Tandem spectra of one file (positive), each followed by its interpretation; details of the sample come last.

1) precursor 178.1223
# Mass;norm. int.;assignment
54.0311;4;
58.0656;32;C3H8N+
64.9841;4;
68.8867;4;
91.0542;21;C7H7+
105.9830;4;
109.0526;4;
119.0490;61;C8H7O+
156.8942;4;
178.1222;100;C11H16NO+ precursor
ID: Composition C11H16NO+; not identified further. Confidence 1.00. tR 1.8 min.
Structure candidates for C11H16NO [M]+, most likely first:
- (3-formylphenyl)methyl-trimethylazanium, C[N+](C)(C)Cc1cccc(C=O)c1 0.17
- (2-formylphenyl)methyl-trimethylazanium, C[N+](C)(C)Cc1ccccc1C=O 0.17
- trimethyl(phenacyl)azanium, C[N+](C)(C)CC(=O)c1ccccc1 0.16
- (4-formylphenyl)methyl-trimethylazanium, C[N+](C)(C)Cc1ccc(C=O)cc1 0.04
- not listed 0.46

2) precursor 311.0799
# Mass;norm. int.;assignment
68.0497;6;
92.0491;3;C6H6N+ from *c1ccc(N)cc1
108.0443;31;C6H6NO+
154.0613;3;C6H8N3O2+ from *Nc1cc(OC)nc(OC)n1
155.0686;3;
156.0112;56;C6H6NO2S+ from *S(=O)(=O)c1ccc(N)cc1
156.0767;75;C6H10N3O2+ from *Nc1cc(OC)nc(OC)n1
173.0583;2;
218.0228;10;C6H8N3O4S+ from *S(=O)(=O)Nc1cc(OC)nc(OC)n1
230.0795;3;
236.0334;4;
245.1029;17;C12H13N4O2+
311.0802;100;C12H15N4O4S+ precursor
ID: Sulfadimethoxine, C12H14N4O4S, [M+H]+, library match (level 2). SMILES COc1cc(NS(=O)(=O)c2ccc(N)cc2)nc(OC)n1. Belongs to Benzenoids > Benzene and substituted derivatives. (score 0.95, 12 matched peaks). tR 2.1 min.

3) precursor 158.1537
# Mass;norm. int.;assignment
57.0703;12;C4H9+
76.9332;2;
102.0913;45;C5H12NO+
103.0945;1;
116.1069;1;
117.9594;5;
135.9700;2;
158.1539;100;C9H20NO+ precursor
ID: Likely formula C9H19NO ([M+H]+, ion C9H20NO+). Confidence 0.97. tR 2.3 min.

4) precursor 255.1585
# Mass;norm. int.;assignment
57.0703;8;C4H9+
95.0854;5;C7H11+
109.1011;17;C8H13+
125.0961;5;C8H13O+
135.0805;4;
137.0960;7;C9H13O+
139.0752;12;C8H11O2+
149.1325;11;C11H17+
151.1118;3;
151.1482;10;C11H19+
153.0912;3;
167.1427;7;C11H19O+
175.1480;4;C13H19+
191.1430;6;C13H19O+
193.1584;6;C13H21O+
195.1378;100;C12H19O2+
196.1412;6;
255.1594;8;C14H23O4+ precursor
ID: Likely formula C14H22O4 ([M+H]+, ion C14H23O4+). Confidence 0.91. tR 2.3 min.

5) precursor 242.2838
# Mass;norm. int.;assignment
57.0703;15;C4H9+
71.0858;25;C5H11+
85.0789;4;
130.1583;15;C8H20N+
242.2840;100;C16H36N+ precursor
ID: Composition C16H36N+; not identified further. Likely class: Organonitrogen compounds. Confidence 1.00. tR 2.3 min.

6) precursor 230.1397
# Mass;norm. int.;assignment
58.0656;2;C3H8N+
76.8880;1;
78.0956;2;
82.0653;3;C5H8N+
107.0603;2;C6H7N2+
124.0867;4;C6H10N3+
148.0869;10;C8H10N3+
189.1130;3;C10H13N4+
202.2163;3;
230.1400;100;C12H16N5+ precursor
ID: Composition C12H16N5+; not identified further. Confidence 1.00. tR 2.4 min.

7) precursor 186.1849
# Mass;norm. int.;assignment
60.0505;4;
71.0857;5;C5H11+
76.0637;4;
88.0215;22;
97.0070;5;
109.0989;5;
116.1069;50;C6H14NO+
117.9596;5;
186.1850;100;C11H24NO+ precursor
ID: Likely formula C11H23NO ([M+H]+, ion C11H24NO+). Confidence 0.96. tR 2.5 min.
Structure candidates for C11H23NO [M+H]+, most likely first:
- CCC(C)CNC(=O)C(C)C(C)C (in silico) 0.12
- N-[(2S)-2-methylbutyl]hexanamide, CCCCCC(=O)NCC(C)CC 0.08
- 3-methyl-N-(2-methylbutyl)pentanamide, CCC(C)CNC(=O)CC(C)CC 0.08
- N-pentylhexanamide, CCCCCNC(=O)CCCCC 0.07
- not listed 0.65

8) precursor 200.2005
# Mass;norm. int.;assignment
57.0704;3;C4H9+
59.0492;3;C3H7O+
64.9777;2;
74.0968;28;C4H12N+
88.0757;18;C4H10NO+
99.0533;3;
100.0759;10;C5H10NO+
102.0913;12;C5H12NO+
117.9594;19;
131.9739;11;
135.9701;6;
149.9841;3;
200.2007;100;C12H26NO+ precursor
ID: Likely formula C12H25NO ([M+H]+, ion C12H26NO+). Likely class: Fatty Acyls. Confidence 0.97. tR 2.5 min.
Structure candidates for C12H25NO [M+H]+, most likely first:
- N,N-diethyloctanamide, CCCCCCCC(=O)N(CC)CC 0.09
- Dodecanamide, CCCCCCCCCCCC(N)=O 0.07
- not listed 0.84

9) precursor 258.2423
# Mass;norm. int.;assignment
57.0702;11;C4H9+
58.0655;72;C3H8N+
62.0604;24;C2H8NO+
89.0274;10;
181.9674;12;
221.0691;12;
230.2475;100;C14H32NO+
240.2327;46;C15H30NO+
258.2438;94;C15H32NO2+ precursor
ID: Likely formula C15H31NO2 ([M+H]+, ion C15H32NO2+). Confidence 0.87. tR 2.5 min.
Structure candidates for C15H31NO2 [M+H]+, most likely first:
- CCCCCCCCCCCCN(C=O)CCO (in silico) 0.20
- not listed 0.80

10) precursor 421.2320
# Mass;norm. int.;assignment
54.9898;2;
65.9360;3;
108.9506;3;
134.9631;3;
146.9818;44;C2H5NaO4P+
178.0158;3;
221.0546;5;C6H15NaO5P+
226.7801;3;
321.1441;38;C12H27NaO6P+
421.2321;100;C18H39NaO7P+ precursor
ID: Likely formula C18H39O7P ([M+Na]+, ion C18H39NaO7P+). Likely class: Organic phosphoric acids and derivatives. Confidence 0.97. tR 2.6 min.

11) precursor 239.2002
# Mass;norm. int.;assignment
55.0548;8;C4H7+
69.0702;21;C5H9+
73.0649;9;C4H9O+
83.0855;10;C6H11+
85.0285;19;C4H5O2+
89.0600;7;
95.0487;6;C6H7O+
97.0648;18;C6H9O+
99.0439;100;C5H7O2+
101.0960;17;C6H13O+
109.1016;6;C8H13+
127.0750;26;C7H11O2+
139.1117;26;C9H15O+
155.1065;6;C9H15O2+
167.1426;6;C11H19O+
217.2779;5;
221.1901;19;C15H25O+
239.2006;69;C15H27O2+ precursor
ID: Composition C15H27O2+; not identified further. Confidence 1.00. tR 2.6 min.

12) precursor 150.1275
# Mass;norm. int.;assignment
68.0499;5;C4H6N+
109.0756;4;
121.0888;4;C8H11N+•
135.0747;3;
150.1278;100;C10H16N+ precursor
ID: Composition C10H16N+; not identified further. Likely class: Organonitrogen compounds. Confidence 1.00. tR 2.7 min.

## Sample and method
MS platform: Q Exactive
Sample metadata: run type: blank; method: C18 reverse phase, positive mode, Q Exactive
Study: ONR Primary - Stool
Tags: metabolomics, GNPS, Humans, Sleep
